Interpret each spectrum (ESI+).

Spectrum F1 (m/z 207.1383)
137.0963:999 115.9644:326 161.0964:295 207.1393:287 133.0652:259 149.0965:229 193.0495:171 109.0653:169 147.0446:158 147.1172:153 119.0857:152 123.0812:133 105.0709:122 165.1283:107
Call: The ion is C13H19O2+. (p = 0.99). Elutes at 251 s.
Peaks: 105.0709 C8H9+; 109.0653 C7H9O+; 119.0857 C9H11+; 123.0812 C8H11O+; 133.0652 C9H9O+; 137.0963 C9H13O+; 147.1172 C11H15+; 149.0965 C10H13O+; 161.0964 C11H13O+; 165.1283 C11H17O+; 207.1393 precursor

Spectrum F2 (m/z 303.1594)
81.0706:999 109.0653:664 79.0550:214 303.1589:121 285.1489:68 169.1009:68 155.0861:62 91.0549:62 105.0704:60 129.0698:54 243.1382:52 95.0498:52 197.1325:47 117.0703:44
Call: The ion is C18H23O4+. (p = 1.00). Elutes at 287 s.
Peaks: 79.0550 C6H7+; 81.0706 C6H9+; 91.0549 C7H7+; 95.0498 C6H7O+; 105.0704 C8H9+; 109.0653 C7H9O+; 117.0703 C9H9+; 129.0698 C10H9+; 155.0861 C12H11+; 169.1009 C13H13+; 197.1325 C15H17+; 243.1382 C16H19O2+; 285.1489 C18H21O3+; 303.1589 precursor

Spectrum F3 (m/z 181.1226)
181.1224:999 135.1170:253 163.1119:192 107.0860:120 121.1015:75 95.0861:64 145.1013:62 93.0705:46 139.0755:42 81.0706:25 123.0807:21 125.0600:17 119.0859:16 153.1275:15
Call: [M+H]+ of Dihydroactinidiolide (C11H16O2); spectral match. C12=CC(=O)OC1(C)CCCC2(C)C. Elutes at 282 s.
Peaks: 81.0706 C6H9+; 93.0705 C7H9+; 95.0861 C7H11+; 107.0860 C8H11+; 119.0859 C9H11+; 121.1015 C9H13+; 123.0807 C8H11O+; 125.0600 C7H9O2+; 135.1170 C10H15+; 139.0755 C8H11O2+; 145.1013 C11H13+; 153.1275 C10H17O+; 163.1119 C11H15O+; 181.1224 precursor

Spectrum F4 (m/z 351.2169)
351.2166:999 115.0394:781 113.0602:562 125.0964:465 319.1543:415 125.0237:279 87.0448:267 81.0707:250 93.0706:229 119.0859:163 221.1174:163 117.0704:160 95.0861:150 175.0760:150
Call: The ion is C20H31O5+. (p = 0.99). Elutes at 290 s.
Peaks: 81.0707 C6H9+; 87.0448 C4H7O2+; 93.0706 C7H9+; 95.0861 C7H11+; 113.0602 C6H9O2+; 115.0394 C5H7O3+; 117.0704 C9H9+; 119.0859 C9H11+; 125.0237 C6H5O3+; 125.0964 C8H13O+; 175.0760 C11H11O2+; 221.1174 C13H17O3+; 351.2166 precursor

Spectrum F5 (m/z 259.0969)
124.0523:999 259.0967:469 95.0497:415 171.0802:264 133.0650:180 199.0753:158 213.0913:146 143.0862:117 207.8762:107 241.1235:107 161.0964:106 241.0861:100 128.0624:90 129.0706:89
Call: The ion is C15H15O4+. (p = 1.00). Elutes at 271 s.
Peaks: 95.0497 C6H7O+; 124.0523 C7H8O2+•; 129.0706 C10H9+; 133.0650 C9H9O+; 143.0862 C11H11+; 161.0964 C11H13O+; 171.0802 C12H11O+; 199.0753 C13H11O2+; 213.0913 C14H13O2+; 241.0861 C15H13O3+; 259.0967 precursor

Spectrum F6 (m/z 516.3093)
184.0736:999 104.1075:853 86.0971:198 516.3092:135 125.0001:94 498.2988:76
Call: lysophosphatidylcholine; LPC 18:4; C26H46NO7P; [M+H]+. Elutes at 311 s.
Peaks: 86.0971 C5H12N+; 104.1075 C5H14NO+; 125.0001 C2H6O4P+; 184.0736 C5H15NO4P+; 498.2988 C26H45NO6P+; 516.3092 precursor

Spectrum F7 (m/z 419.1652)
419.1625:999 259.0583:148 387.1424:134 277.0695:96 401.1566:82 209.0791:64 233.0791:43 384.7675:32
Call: Not annotated. Elutes at 255 s.

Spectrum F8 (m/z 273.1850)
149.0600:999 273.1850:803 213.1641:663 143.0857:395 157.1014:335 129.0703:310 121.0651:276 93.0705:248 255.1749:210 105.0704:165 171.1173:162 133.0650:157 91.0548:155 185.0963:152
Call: The ion is C18H25O2+. (p = 0.99). Elutes at 295 s.
Peaks: 91.0548 C7H7+; 93.0705 C7H9+; 105.0704 C8H9+; 121.0651 C8H9O+; 129.0703 C10H9+; 133.0650 C9H9O+; 143.0857 C11H11+; 149.0600 C9H9O2+; 157.1014 C12H13+; 171.1173 C13H15+; 185.0963 C13H13O+; 213.1641 C16H21+; 255.1749 C18H23O+; 273.1850 precursor

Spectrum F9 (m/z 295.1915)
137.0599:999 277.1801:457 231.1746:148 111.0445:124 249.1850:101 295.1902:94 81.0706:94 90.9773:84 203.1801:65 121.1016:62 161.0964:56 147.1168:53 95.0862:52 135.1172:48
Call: C17H27O4+; most likely C17H26O4 as [M+H]+. No structure assigned. (p = 0.85). Elutes at 293 s.
Peaks: 81.0706 C6H9+; 95.0862 C7H11+; 111.0445 C6H7O2+; 121.1016 C9H13+; 135.1172 C10H15+; 137.0599 C8H9O2+; 147.1168 C11H15+; 161.0964 C11H13O+; 203.1801 C15H23+; 231.1746 C16H23O+; 249.1850 C16H25O2+; 277.1801 C17H25O3+; 295.1902 precursor

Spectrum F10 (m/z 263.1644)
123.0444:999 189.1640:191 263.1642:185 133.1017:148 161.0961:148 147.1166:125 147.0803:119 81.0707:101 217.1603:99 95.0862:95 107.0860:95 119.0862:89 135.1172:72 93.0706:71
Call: The ion is C16H23O3+. (p = 0.99). Elutes at 282 s.
Peaks: 81.0707 C6H9+; 93.0706 C7H9+; 95.0862 C7H11+; 107.0860 C8H11+; 119.0862 C9H11+; 123.0444 C7H7O2+; 133.1017 C10H13+; 135.1172 C10H15+; 147.0803 C10H11O+; 147.1166 C11H15+; 161.0961 C11H13O+; 189.1640 C14H21+; 217.1603 C15H21O+; 263.1642 precursor

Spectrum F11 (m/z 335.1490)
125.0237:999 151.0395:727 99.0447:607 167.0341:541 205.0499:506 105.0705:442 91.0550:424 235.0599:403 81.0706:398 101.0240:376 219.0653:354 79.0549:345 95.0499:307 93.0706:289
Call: The ion is C18H23O6+. (p = 1.00). Elutes at 290 s.
Peaks: 79.0549 C6H7+; 81.0706 C6H9+; 91.0550 C7H7+; 93.0706 C7H9+; 95.0499 C6H7O+; 99.0447 C5H7O2+; 101.0240 C4H5O3+; 105.0705 C8H9+; 125.0237 C6H5O3+; 151.0395 C8H7O3+; 167.0341 C8H7O4+; 205.0499 C11H9O4+; 219.0653 C12H11O4+

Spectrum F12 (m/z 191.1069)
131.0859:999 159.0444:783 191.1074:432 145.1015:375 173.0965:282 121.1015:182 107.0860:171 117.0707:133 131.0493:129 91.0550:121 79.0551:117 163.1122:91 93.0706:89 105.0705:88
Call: The ion is C12H15O2+. (p = 1.00). Elutes at 296 s.
Peaks: 79.0551 C6H7+; 91.0550 C7H7+; 93.0706 C7H9+; 105.0705 C8H9+; 107.0860 C8H11+; 117.0707 C9H9+; 121.1015 C9H13+; 131.0493 C9H7O+; 131.0859 C10H11+; 145.1015 C11H13+; 163.1122 C11H15O+; 173.0965 C12H13O+; 191.1074 precursor

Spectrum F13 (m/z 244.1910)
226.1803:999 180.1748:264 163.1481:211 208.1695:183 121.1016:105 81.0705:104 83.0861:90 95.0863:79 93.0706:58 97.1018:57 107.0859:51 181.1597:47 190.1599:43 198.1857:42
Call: C13H26NO3+; most likely C13H25NO3 as [M+H]+. No structure assigned. Likely class: Fatty Acyls. (p = 0.97). Elutes at 261 s.
Peaks: 81.0705 C6H9+; 83.0861 C6H11+; 93.0706 C7H9+; 95.0863 C7H11+; 97.1018 C7H13+; 107.0859 C8H11+; 121.1016 C9H13+; 163.1481 C12H19+; 180.1748 C12H22N+; 181.1597 C12H21O+; 190.1599 C13H20N+; 198.1857 C12H24NO+; 208.1695 C13H22NO+; 226.1803 C13H24NO2+
Possible structures for C13H25NO3 [M+H]+ (probability): 13-amino-13-oxotridecanoic acid, NC(=O)CCCCCCCCCCCC(=O)O (in silico): 21%; not listed: 79%

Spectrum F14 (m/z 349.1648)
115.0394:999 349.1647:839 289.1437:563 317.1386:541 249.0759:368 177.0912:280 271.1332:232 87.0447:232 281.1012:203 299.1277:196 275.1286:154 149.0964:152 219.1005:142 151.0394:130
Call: The ion is C19H25O6+. (p = 0.99). Elutes at 275 s.
Peaks: 87.0447 C4H7O2+; 115.0394 C5H7O3+; 149.0964 C10H13O+; 151.0394 C8H7O3+; 177.0912 C11H13O2+; 249.0759 C13H13O5+; 271.1332 C17H19O3+; 275.1286 C16H19O4+; 289.1437 C17H21O4+; 299.1277 C18H19O4+; 317.1386 C18H21O5+; 349.1647 precursor
Possible structures for C19H26O7 [M+H-H2O]+ (probability): COC(=O)C1(O)C(=O)C2(CC=C(C)C)CC(O)C(C)(C)OC2=C1C(C)=O: 21%; not listed: 79%

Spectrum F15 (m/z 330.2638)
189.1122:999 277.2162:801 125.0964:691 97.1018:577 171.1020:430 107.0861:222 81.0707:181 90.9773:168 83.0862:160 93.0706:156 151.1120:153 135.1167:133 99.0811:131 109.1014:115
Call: C18H36NO4+; most likely C18H32O4 as [M+NH4]+. No structure assigned. Likely class: Fatty Acyls. (p = 0.96). Elutes at 309 s.
Peaks: 81.0707 C6H9+; 83.0862 C6H11+; 93.0706 C7H9+; 97.1018 C7H13+; 99.0811 C6H11O+; 107.0861 C8H11+; 109.1014 C8H13+; 125.0964 C8H13O+; 135.1167 C10H15+; 151.1120 C10H15O+; 171.1020 C9H15O3+; 189.1122 C9H17O4+; 277.2162 C18H29O2+

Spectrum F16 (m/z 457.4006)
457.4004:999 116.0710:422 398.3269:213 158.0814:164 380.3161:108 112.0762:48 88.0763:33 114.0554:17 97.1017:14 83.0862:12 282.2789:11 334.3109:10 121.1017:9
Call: The ion is C26H53N2O4+. (p = 0.99). Elutes at 299 s.
Peaks: 88.0763 C4H10NO+; 112.0762 C6H10NO+; 116.0710 C5H10NO2+; 158.0814 C7H12NO3+; 380.3161 C23H42NO3+; 398.3269 C23H44NO4+; 457.4004 precursor

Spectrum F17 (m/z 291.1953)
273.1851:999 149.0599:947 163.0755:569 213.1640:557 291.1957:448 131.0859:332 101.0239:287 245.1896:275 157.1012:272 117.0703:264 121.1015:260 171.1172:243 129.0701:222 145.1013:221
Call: The ion is C18H27O3+. (p = 1.00). Elutes at 279 s.
Peaks: 101.0239 C4H5O3+; 117.0703 C9H9+; 121.1015 C9H13+; 129.0701 C10H9+; 131.0859 C10H11+; 145.1013 C11H13+; 149.0599 C9H9O2+; 157.1012 C12H13+; 163.0755 C10H11O2+; 171.1172 C13H15+; 213.1640 C16H21+; 273.1851 C18H25O2+; 291.1957 precursor

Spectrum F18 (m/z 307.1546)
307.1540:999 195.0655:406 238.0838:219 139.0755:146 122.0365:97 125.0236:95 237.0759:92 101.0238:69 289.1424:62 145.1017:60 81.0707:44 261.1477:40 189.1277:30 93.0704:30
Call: C17H23O5+; most likely C17H22O5 as [M+H]+. No structure assigned. (p = 0.82). Elutes at 246 s.
Peaks: 81.0707 C6H9+; 93.0704 C7H9+; 101.0238 C4H5O3+; 122.0365 C7H6O2+•; 125.0236 C6H5O3+; 139.0755 C8H11O2+; 145.1017 C11H13+; 189.1277 C13H17O+; 195.0655 C10H11O4+; 237.0759 C12H13O5+; 238.0838 C12H14O5+•; 307.1540 precursor

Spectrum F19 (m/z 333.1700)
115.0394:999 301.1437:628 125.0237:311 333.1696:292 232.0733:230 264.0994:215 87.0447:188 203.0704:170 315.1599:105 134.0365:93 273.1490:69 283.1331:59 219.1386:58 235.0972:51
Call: The ion is C19H25O5+. (p = 0.93). Elutes at 299 s.
Peaks: 87.0447 C4H7O2+; 115.0394 C5H7O3+; 125.0237 C6H5O3+; 203.0704 C12H11O3+; 219.1386 C14H19O2+; 232.0733 C13H12O4+•; 235.0972 C13H15O4+; 264.0994 C14H16O5+•; 273.1490 C17H21O3+; 283.1331 C18H19O3+; 301.1437 C18H21O4+; 315.1599 C19H23O4+; 333.1696 precursor

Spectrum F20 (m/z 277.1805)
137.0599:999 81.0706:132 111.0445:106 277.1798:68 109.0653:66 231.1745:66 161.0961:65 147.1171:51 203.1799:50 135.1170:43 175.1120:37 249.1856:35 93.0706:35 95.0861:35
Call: The ion is C17H25O3+. (p = 1.00). Elutes at 292 s.
Peaks: 81.0706 C6H9+; 109.0653 C7H9O+; 111.0445 C6H7O2+; 135.1170 C10H15+; 137.0599 C8H9O2+; 147.1171 C11H15+; 161.0961 C11H13O+; 203.1799 C15H23+; 231.1745 C16H23O+; 277.1798 precursor

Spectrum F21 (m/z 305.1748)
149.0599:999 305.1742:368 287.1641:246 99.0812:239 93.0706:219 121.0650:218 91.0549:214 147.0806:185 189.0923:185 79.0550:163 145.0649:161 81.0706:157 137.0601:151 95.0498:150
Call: The ion is C18H25O4+. (p = 1.00). Elutes at 280 s.
Peaks: 79.0550 C6H7+; 81.0706 C6H9+; 91.0549 C7H7+; 93.0706 C7H9+; 95.0498 C6H7O+; 99.0812 C6H11O+; 121.0650 C8H9O+; 137.0601 C8H9O2+; 145.0649 C10H9O+; 147.0806 C10H11O+; 149.0599 C9H9O2+; 189.0923 C12H13O2+; 287.1641 C18H23O3+; 305.1742 precursor

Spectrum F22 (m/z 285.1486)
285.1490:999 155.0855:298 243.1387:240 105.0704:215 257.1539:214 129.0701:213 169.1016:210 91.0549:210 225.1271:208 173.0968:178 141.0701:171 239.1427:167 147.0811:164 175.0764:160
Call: The ion is C18H21O3+. (p = 1.00). Elutes at 300 s.
Peaks: 91.0549 C7H7+; 105.0704 C8H9+; 129.0701 C10H9+; 141.0701 C11H9+; 147.0811 C10H11O+; 155.0855 C12H11+; 169.1016 C13H13+; 173.0968 C12H13O+; 175.0764 C11H11O2+; 243.1387 C16H19O2+; 257.1539 C17H21O2+; 285.1490 precursor

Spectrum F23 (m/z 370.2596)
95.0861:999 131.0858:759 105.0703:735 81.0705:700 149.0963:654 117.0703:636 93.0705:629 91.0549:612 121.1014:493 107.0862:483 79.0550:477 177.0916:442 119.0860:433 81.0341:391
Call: C20H36NO5+; most likely C20H32O5 as [M+NH4]+. No structure assigned. (p = 0.94). Elutes at 307 s.
Peaks: 79.0550 C6H7+; 81.0341 C5H5O+; 81.0705 C6H9+; 91.0549 C7H7+; 93.0705 C7H9+; 95.0861 C7H11+; 105.0703 C8H9+; 107.0862 C8H11+; 117.0703 C9H9+; 119.0860 C9H11+; 121.1014 C9H13+; 131.0858 C10H11+; 149.0963 C10H13O+; 177.0916 C11H13O2+
Possible structures for C20H32O5 [M+NH4]+ (probability): PGI2, CCCCCC(O)C=CC1C(O)CC2OC(=CCCCC(=O)O)CC21: 11%; Thromboxane A2, CCCCCC(O)C=CC1OC2CC(O2)C1CC=CCCCC(=O)O: 7%; not listed: 82%

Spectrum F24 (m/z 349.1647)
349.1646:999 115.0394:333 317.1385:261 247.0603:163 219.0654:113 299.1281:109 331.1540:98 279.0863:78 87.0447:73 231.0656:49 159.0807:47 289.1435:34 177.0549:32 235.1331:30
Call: The ion is C19H25O6+. (p = 0.99). Elutes at 245 s.
Peaks: 87.0447 C4H7O2+; 115.0394 C5H7O3+; 159.0807 C11H11O+; 177.0549 C10H9O3+; 219.0654 C12H11O4+; 231.0656 C13H11O4+; 235.1331 C14H19O3+; 247.0603 C13H11O5+; 279.0863 C14H15O6+; 289.1435 C17H21O4+; 299.1281 C18H19O4+; 317.1385 C18H21O5+; 331.1540 C19H23O5+; 349.1646 precursor

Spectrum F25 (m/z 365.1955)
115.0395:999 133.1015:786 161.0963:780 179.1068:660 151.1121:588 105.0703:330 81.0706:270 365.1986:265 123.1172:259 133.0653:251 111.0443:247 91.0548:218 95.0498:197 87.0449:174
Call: The ion is C20H29O6+. (p = 1.00). Elutes at 286 s.
Peaks: 81.0706 C6H9+; 87.0449 C4H7O2+; 91.0548 C7H7+; 95.0498 C6H7O+; 105.0703 C8H9+; 111.0443 C6H7O2+; 115.0395 C5H7O3+; 123.1172 C9H15+; 133.0653 C9H9O+; 133.1015 C10H13+; 151.1121 C10H15O+; 161.0963 C11H13O+; 179.1068 C11H15O2+; 365.1986 precursor

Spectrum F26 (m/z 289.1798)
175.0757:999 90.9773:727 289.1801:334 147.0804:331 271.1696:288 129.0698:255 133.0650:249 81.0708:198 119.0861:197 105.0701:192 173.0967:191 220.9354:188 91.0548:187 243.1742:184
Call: The ion is C18H25O3+. (p = 1.00). Elutes at 267 s.
Peaks: 81.0708 C6H9+; 91.0548 C7H7+; 105.0701 C8H9+; 119.0861 C9H11+; 129.0698 C10H9+; 133.0650 C9H9O+; 147.0804 C10H11O+; 173.0967 C12H13O+; 175.0757 C11H11O2+; 243.1742 C17H23O+; 271.1696 C18H23O2+; 289.1801 precursor

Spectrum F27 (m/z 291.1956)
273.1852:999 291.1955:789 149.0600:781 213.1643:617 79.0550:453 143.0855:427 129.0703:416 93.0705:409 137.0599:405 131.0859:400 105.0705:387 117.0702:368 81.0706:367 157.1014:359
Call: The ion is C18H27O3+. (p = 1.00). Elutes at 303 s.
Peaks: 79.0550 C6H7+; 81.0706 C6H9+; 93.0705 C7H9+; 105.0705 C8H9+; 117.0702 C9H9+; 129.0703 C10H9+; 131.0859 C10H11+; 137.0599 C8H9O2+; 143.0855 C11H11+; 149.0600 C9H9O2+; 157.1014 C12H13+; 213.1643 C16H21+; 273.1852 C18H25O2+; 291.1955 precursor

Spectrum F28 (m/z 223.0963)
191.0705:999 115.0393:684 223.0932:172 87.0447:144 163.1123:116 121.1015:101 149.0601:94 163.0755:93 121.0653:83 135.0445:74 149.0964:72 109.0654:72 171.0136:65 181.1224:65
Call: C12H15O4+; most likely C12H14O4 as [M+H]+. No structure assigned. (p = 0.94). Elutes at 247 s.
Peaks: 87.0447 C4H7O2+; 109.0654 C7H9O+; 115.0393 C5H7O3+; 121.0653 C8H9O+; 121.1015 C9H13+; 135.0445 C8H7O2+; 149.0601 C9H9O2+; 149.0964 C10H13O+; 163.0755 C10H11O2+; 191.0705 C11H11O3+

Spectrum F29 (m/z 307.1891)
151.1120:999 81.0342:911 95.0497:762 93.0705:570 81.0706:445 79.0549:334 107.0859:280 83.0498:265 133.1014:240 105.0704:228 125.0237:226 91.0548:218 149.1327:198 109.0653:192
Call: Tentative composition C18H27O4+. This ion alone may not settle the call. (p = 0.89). Elutes at 306 s.
Peaks: 79.0549 C6H7+; 81.0342 C5H5O+; 81.0706 C6H9+; 83.0498 C5H7O+; 91.0548 C7H7+; 93.0705 C7H9+; 95.0497 C6H7O+; 105.0704 C8H9+; 107.0859 C8H11+; 109.0653 C7H9O+; 125.0237 C6H5O3+; 133.1014 C10H13+; 149.1327 C11H17+; 151.1120 C10H15O+

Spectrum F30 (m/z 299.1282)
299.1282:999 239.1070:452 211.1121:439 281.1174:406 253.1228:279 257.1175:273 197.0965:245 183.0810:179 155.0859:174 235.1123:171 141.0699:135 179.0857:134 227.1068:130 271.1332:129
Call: The ion is C18H19O4+. (p = 1.00). Elutes at 275 s.
Peaks: 141.0699 C11H9+; 155.0859 C12H11+; 179.0857 C14H11+; 183.0810 C13H11O+; 197.0965 C14H13O+; 211.1121 C15H15O+; 227.1068 C15H15O2+; 235.1123 C17H15O+; 239.1070 C16H15O2+; 253.1228 C17H17O2+; 257.1175 C16H17O3+; 271.1332 C17H19O3+; 281.1174 C18H17O3+; 299.1282 precursor

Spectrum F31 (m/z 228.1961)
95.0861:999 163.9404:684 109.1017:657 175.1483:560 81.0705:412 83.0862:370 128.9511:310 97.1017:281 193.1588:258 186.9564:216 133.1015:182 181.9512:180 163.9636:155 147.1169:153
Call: The ion is C13H26NO2+. Likely class: Fatty Acyls. (p = 1.00). Elutes at 280 s.
Peaks: 81.0705 C6H9+; 83.0862 C6H11+; 95.0861 C7H11+; 97.1017 C7H13+; 109.1017 C8H13+; 133.1015 C10H13+; 147.1169 C11H15+; 175.1483 C13H19+; 193.1588 C13H21O+

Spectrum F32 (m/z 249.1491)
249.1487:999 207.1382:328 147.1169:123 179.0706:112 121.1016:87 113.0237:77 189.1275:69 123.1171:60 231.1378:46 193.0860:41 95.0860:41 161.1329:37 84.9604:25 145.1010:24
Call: The ion is C15H21O3+. (p = 1.00). Elutes at 301 s.
Peaks: 95.0860 C7H11+; 113.0237 C5H5O3+; 121.1016 C9H13+; 123.1171 C9H15+; 145.1010 C11H13+; 147.1169 C11H15+; 161.1329 C12H17+; 179.0706 C10H11O3+; 189.1275 C13H17O+; 193.0860 C11H13O3+; 207.1382 C13H19O2+; 249.1487 precursor

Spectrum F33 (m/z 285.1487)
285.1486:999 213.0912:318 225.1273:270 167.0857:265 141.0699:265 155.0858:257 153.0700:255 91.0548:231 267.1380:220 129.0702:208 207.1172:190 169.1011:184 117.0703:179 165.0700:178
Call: The ion is C18H21O3+. (p = 0.99). Elutes at 279 s.
Peaks: 91.0548 C7H7+; 117.0703 C9H9+; 129.0702 C10H9+; 141.0699 C11H9+; 153.0700 C12H9+; 155.0858 C12H11+; 165.0700 C13H9+; 167.0857 C13H11+; 169.1011 C13H13+; 207.1172 C16H15+; 213.0912 C14H13O2+; 225.1273 C16H17O+; 267.1380 C18H19O2+; 285.1486 precursor

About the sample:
Sample origin: Stachytarpheta cayennensis
Acquired on: Q Exactive
Material: plant
Latitude and longitude as deposited: 21.64 N, 158.07 W
Extract: methanol-water (4:1)
Method: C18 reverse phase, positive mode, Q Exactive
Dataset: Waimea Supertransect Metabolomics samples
